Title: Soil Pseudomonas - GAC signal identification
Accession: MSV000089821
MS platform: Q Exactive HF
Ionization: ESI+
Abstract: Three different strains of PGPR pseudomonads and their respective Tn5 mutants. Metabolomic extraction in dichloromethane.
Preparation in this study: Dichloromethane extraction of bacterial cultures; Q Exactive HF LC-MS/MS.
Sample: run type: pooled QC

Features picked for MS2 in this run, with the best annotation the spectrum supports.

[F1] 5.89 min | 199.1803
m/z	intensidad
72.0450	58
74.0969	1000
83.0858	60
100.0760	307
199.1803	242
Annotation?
Likely formula C11H22N2O ([M+H]+, ion C11H23N2O+). Class: Organic carbonic acids and derivatives.
Peak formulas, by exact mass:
  72.0450 = C3H6NO+ loss of C8H17N
  74.0969 = C4H12N+ loss of C7H11NO
  83.0858 = C6H11+ loss of C5H12N2O
  100.0760 = C5H10NO+ loss of C6H13N
  199.1803 = C11H23N2O+ precursor
Ranked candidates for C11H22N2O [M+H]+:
  3-cyclohexyl-1,1-diethylurea, CCN(CC)C(=O)NC1CCCCC1 20%
  other 80%

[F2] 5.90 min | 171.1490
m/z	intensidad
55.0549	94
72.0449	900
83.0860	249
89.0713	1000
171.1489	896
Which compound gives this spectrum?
Likely formula C9H18N2O ([M+H]+, ion C9H19N2O+).
Peak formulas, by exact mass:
  55.0549 = C4H7+ loss of C5H12N2O
  72.0449 = C3H6NO+ loss of C6H13N
  83.0860 = C6H11+ loss of C3H8N2O
  89.0713 = C3H9N2O+ loss of C6H10
  171.1489 = C9H19N2O+ precursor
Ranked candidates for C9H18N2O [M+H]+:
  3-Cyclohexyl-1,1-dimethylurea, CN(C)C(=O)NC1CCCCC1 28%
  other 72%

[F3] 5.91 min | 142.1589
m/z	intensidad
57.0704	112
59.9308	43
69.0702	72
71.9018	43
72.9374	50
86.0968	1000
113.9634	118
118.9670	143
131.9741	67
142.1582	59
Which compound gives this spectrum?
The ion is C9H20N+.
Peak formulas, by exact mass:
  57.0704 = C4H9+ loss of C5H11N
  69.0702 = C5H9+ loss of C4H11N
  86.0968 = C5H12N+ loss of C4H8
  142.1582 = C9H20N+ precursor

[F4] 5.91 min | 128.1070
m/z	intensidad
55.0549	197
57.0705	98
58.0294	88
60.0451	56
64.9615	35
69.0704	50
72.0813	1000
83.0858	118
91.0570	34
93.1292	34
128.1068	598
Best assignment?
The ion is C7H14NO+.
Peak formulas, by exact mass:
  55.0549 = C4H7+ loss of C3H7NO
  57.0705 = C4H9+ loss of C3H5NO
  58.0294 = C2H4NO+ loss of C5H10
  60.0451 = C2H6NO+ loss of C5H8
  69.0704 = C5H9+ loss of C2H5NO
  72.0813 = C4H10N+ loss of C3H4O
  83.0858 = C6H11+ loss of CH3NO
  128.1068 = C7H14NO+ precursor

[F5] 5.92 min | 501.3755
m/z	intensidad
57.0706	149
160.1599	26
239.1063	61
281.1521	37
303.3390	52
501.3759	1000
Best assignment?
Unassigned.

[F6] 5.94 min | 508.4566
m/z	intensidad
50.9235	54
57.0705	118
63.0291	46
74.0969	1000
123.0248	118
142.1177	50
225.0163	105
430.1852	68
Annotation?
Unknown.

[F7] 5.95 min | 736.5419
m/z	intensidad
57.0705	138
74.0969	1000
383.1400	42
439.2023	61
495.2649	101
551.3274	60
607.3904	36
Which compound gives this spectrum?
Unknown.

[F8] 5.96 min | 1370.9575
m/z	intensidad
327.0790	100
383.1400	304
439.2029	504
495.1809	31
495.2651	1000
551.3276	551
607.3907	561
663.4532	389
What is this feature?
Unknown.
